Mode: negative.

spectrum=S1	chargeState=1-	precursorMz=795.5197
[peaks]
60.995 | 152
70.945 | 62
152.996 | 104 (C3H6O5P-)
281.249 | 999 (C18H33O2-)
303.233 | 528 (C20H31O2-)
449.212 | 72 (C24H34O6P-)
581.079 | 79
705.354 | 127
-> PG 18:1_20:4, C44H77O10P, [M-H]-; phosphatidylglycerol (or its isomer BMP) by its class-specific fragments. Observed at 8.6 min.

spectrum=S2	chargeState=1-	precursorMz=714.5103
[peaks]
60.993 | 24
60.996 | 33
78.958 | 34
168.042 | 23
253.218 | 999 (C16H29O2-)
-> Likely formula C39H74NO8P ([M-H]-, ion C39H73NO8P-). Likely class: Glycerophospholipids. Observed at 8.8 min.
Structure candidates for C39H74NO8P [M-H]-, most likely first: CCCCCCC=CCCCCCCCC(=O)OCC(COP(=O)(O)OCCN(C)C)OC(=O)CCCCCCCC=CCCCCCC, p=22%; other, p=78%

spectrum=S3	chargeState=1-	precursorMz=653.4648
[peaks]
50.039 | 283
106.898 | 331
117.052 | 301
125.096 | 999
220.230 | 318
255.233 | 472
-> Not annotated. Observed at 6.6 min.

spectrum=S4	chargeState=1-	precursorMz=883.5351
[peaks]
78.958 | 551
89.892 | 97
152.995 | 361
223.000 | 169
241.012 | 636
249.787 | 117
280.843 | 111
281.249 | 999 (C18H33O2-)
302.191 | 252 (C19H26O3-•)
303.233 | 631
417.241 | 188 (C21H38O6P-)
449.349 | 122 (C24H49O7-)
512.437 | 125
607.882 | 112
883.535 | 257 (precursor)
-> [M-H]- of PI 18:1_20:4, C47H81O13P (rule-based lipid annotation). Observed at 9.0 min.

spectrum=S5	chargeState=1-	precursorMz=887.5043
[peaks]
65.928 | 608
66.033 | 560
200.078 | 669
276.839 | 667
279.234 | 873 (C18H31O2-)
281.248 | 999 (C16H34NaO2-)
307.105 | 759 (C12H19O9-)
-> Ion formula probably C47H77NaO12P-. Observed at 8.2 min.

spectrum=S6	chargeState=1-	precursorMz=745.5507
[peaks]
55.940 | 95
60.995 | 232
78.958 | 957
114.891 | 127
142.971 | 107
168.043 | 999 (C8H8O4-•)
302.233 | 203
680.780 | 104
685.531 | 460 (C38H74N2O6P- (C2H4O2 lost))
702.780 | 124
-> Fragments are those of a sphingomyelin. Mass fits SM 34:2;O2, C39H77N2O6P, as [M+HCOO]-. Observed at 8.8 min.

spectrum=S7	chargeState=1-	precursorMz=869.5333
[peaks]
60.991 | 627
60.994 | 257 (CHO3-)
302.239 | 450
327.232 | 305 (C15H36O5P-)
329.248 | 292
331.265 | 999 (C22H35O2-)
-> Composition C50H78O10P-; not identified further. Likely class: Glycerophospholipids. Observed at 8.0 min.

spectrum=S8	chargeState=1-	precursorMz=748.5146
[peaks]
60.990 | 349
60.993 | 229 (CHO3-)
227.201 | 438
253.217 | 999 (C16H29O2-)
510.575 | 176
658.837 | 165
-> [M+HCOO]- of PC 30:1, C38H74NO8P. Observed at 8.8 min.

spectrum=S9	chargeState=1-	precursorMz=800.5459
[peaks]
61.002 | 91
91.927 | 46
168.042 | 64
215.136 | 42
253.218 | 433 (C16H29O2-)
279.233 | 999 (C18H31O2-)
713.146 | 72
-> Likely formula C42H78NO8P ([M+HCOO]-, ion C43H79NO10P-). Likely class: Glycerophospholipids. Observed at 9.0 min.

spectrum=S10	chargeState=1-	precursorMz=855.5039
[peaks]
78.958 | 689
125.125 | 197
152.995 | 698
217.954 | 447
217.975 | 358
241.012 | 877
241.037 | 222 (C10H9O7-)
253.217 | 999 (C16H29O2-)
303.234 | 553 (C20H31O2-)
429.191 | 202 (C17H34O10P-)
-> Level 3: PI 16:1_20:4 | C45H77O13P | [M-H]-. Chain lengths come from the fragments; sn-positions and double-bond positions are open. Observed at 8.2 min.

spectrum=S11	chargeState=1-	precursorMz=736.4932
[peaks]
59.013 | 53
60.995 | 118
78.958 | 79
103.924 | 53
118.140 | 58
127.920 | 55
137.003 | 55
140.011 | 62 (C2H7NO4P-)
253.217 | 858
259.244 | 75 (C19H31-)
303.233 | 999
444.902 | 87
450.263 | 85 (C21H41NO7P-)
-> phosphatidylethanolamine; PE 16:1_20:4; C41H72NO8P; [M-H]-. Observed at 9.1 min.

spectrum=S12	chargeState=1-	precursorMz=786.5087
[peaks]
60.996 | 349
140.011 | 287 (C6H4O4-•)
279.234 | 587 (C18H31O2-)
283.243 | 212
303.233 | 999 (C20H31O2-)
327.232 | 208 (C15H36O5P-)
611.393 | 142
774.551 | 175
-> Head-group and chain ions give phosphatidylethanolamine: PE 20:4_20:4, C45H74NO8P, [M-H]-. Observed at 9.1 min.

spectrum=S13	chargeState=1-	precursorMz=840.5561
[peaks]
60.994 | 186 (CHO3-)
60.997 | 268
78.958 | 248
279.232 | 381
283.242 | 259
288.913 | 153
303.233 | 446 (C20H31O2-)
305.249 | 999 (C20H33O2-)
327.231 | 356 (C15H36O5P-)
414.389 | 160
-> Composition C49H79NO8P-; not identified further. Likely class: Glycerophospholipids. Observed at 8.9 min.

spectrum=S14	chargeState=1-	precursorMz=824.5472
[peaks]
60.995 | 107
71.057 | 60
253.218 | 589 (C16H29O2-)
303.233 | 999 (C20H31O2-)
353.842 | 58
-> Likely formula C44H78NO8P ([M+HCOO]-, ion C45H79NO10P-). Likely class: Glycerophospholipids. Observed at 8.8 min.

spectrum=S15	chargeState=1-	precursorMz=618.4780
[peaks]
60.941 | 39
60.944 | 23
72.878 | 24
77.958 | 18
80.964 | 41
214.976 | 191
333.211 | 65 (C17H33O4S-)
350.237 | 860 (C17H36NO4S-)
392.249 | 171 (C19H38NO5S-)
618.478 | 999 (precursor)
-> Likely formula C34H69NO6S ([M-H]-, ion C34H68NO6S-). Likely class: Fatty Acyls. Observed at 8.3 min.
Structure candidates for C34H69NO6S [M-H]-, most likely first: Sulfobacin A, CC(C)CCCCCCCCCCCC(O)CC(=O)NC(CS(=O)(=O)O)C(O)CCCCCCCCCCCC(C)C, p=39%; other, p=61%

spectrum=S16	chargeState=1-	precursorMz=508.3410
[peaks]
78.958 | 48
168.042 | 23
224.069 | 75
283.264 | 999 (C18H35O2-)
508.342 | 80 (precursor)
-> Likely formula C25H52NO7P ([M-H]-, ion C25H51NO7P-). Likely class: Glycerophospholipids. Observed at 4.6 min.
Structure candidates for C25H52NO7P [M-H]-, most likely first: CCCCCCCCCCCCCCCCCC(=O)OCC(O)COP(=O)(O)OCCN(C)C, p=47%; other, p=53%

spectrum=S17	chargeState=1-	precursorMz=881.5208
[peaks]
78.958 | 432
152.995 | 481
207.779 | 211
223.000 | 229
241.012 | 999 (C6H10O8P-)
264.233 | 217
279.234 | 591 (C18H31O2-)
281.248 | 522
302.193 | 378
303.234 | 324 (C20H31O2-)
381.990 | 241
797.843 | 261
844.842 | 250
862.711 | 235
-> [M-H]- of PI 18:2_20:4, C47H79O13P (rule-based lipid annotation). Double-bond positions are not determined. Observed at 8.5 min.

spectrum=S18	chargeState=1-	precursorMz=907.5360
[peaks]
67.008 | 156
78.958 | 455
119.870 | 180
152.995 | 179
228.187 | 224
241.011 | 517
281.249 | 999 (C18H33O2-)
327.232 | 210 (C15H36O5P-)
329.311 | 196
507.120 | 263
903.649 | 186
-> [M-H]- of PI 18:1_22:6, C49H81O13P (rule-based lipid annotation). Observed at 8.8 min.

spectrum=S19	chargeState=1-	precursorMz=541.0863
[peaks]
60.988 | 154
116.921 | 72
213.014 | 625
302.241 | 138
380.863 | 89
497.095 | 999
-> Not annotated. Observed at 4.5 min.

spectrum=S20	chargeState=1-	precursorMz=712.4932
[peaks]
60.997 | 38
78.958 | 56
121.999 | 26
140.012 | 41 (C2H7NO4P-)
253.217 | 386 (C16H29O2-)
279.233 | 999 (C18H31O2-)
326.680 | 25
370.114 | 23
-> Lipid: PE 16:1_18:2 (C39H72NO8P, [M-H]-). Double-bond positions are not determined. Observed at 9.2 min.

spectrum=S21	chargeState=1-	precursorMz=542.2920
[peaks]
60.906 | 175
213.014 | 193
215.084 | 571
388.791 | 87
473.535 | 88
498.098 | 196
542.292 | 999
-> Unassigned. Observed at 7.7 min.

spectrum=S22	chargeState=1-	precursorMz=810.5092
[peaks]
65.898 | 94
78.958 | 191
94.964 | 92
140.011 | 163 (C6H4O4-•)
259.244 | 130 (C19H31-)
269.853 | 98
283.242 | 122
303.233 | 999
327.232 | 238 (C15H36O5P-)
349.930 | 94
482.387 | 126 (C28H52NO5-)
-> Level 3: PE 20:4_22:6 | C47H74NO8P | [M-H]-. Observed at 8.7 min.

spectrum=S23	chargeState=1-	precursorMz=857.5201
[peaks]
60.895 | 128
60.995 | 196
78.958 | 218
82.999 | 128 (H3O5-)
148.943 | 148
152.995 | 199
223.001 | 185
230.251 | 154
241.011 | 278
279.233 | 999 (C18H31O2-)
420.448 | 146
739.582 | 175
-> PI 18:2_18:2, C45H79O13P, [M-H]-; phosphatidylinositol by its class-specific fragments. Observed at 8.4 min.

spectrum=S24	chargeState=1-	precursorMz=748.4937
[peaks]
60.992 | 160
78.958 | 128 (O3P-)
241.217 | 999 (C15H29O2-)
277.717 | 97
283.245 | 173 (C21H31-)
327.234 | 384 (C22H31O2-)
392.764 | 96
472.192 | 113
-> Likely formula C42H72NO8P ([M-H]-, ion C42H71NO8P-). Likely class: Glycerophospholipids. Observed at 9.2 min.

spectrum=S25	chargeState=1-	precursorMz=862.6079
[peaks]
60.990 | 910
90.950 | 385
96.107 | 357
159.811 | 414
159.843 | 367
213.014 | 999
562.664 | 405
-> Unassigned. Observed at 7.1 min.

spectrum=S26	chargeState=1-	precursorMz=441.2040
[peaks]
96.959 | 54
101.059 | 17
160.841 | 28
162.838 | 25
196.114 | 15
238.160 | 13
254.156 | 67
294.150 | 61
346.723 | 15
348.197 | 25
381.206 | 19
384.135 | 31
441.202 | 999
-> Unassigned. Observed at 5.0 min.

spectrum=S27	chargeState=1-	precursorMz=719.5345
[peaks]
60.992 | 558
78.958 | 999
88.961 | 286
117.844 | 314
168.043 | 679 (C4H11NO4P-)
466.564 | 356
659.513 | 395
-> Fragments are those of a sphingomyelin. Mass fits SM 32:1;O2, C37H75N2O6P, as [M+HCOO]-. Only the total of carbons and double bonds is known. Observed at 8.7 min.

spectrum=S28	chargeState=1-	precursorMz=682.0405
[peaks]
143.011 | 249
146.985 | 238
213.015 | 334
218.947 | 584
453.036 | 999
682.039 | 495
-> Not annotated. Observed at 4.7 min.

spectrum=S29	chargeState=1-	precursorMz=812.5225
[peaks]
58.995 | 187
60.996 | 353
78.958 | 225
140.011 | 204 (C6H4O4-•)
250.269 | 219
283.241 | 317
303.231 | 296
305.248 | 999
327.233 | 670 (C22H31O2-)
-> Level 3: PE 20:3_22:6 | C47H76NO8P | [M-H]-. Observed at 9.1 min.

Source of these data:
Source: Mus musculus
Instrument: Thermo Q Exactive HF-X Orbitrap
Genotype: p53 K316P mutant
Extract: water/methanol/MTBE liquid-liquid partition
Material: liver
Method: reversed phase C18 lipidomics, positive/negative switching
Strain: C57BL/6J
Run details: experimental factor(s): p53 K316P m/m
Data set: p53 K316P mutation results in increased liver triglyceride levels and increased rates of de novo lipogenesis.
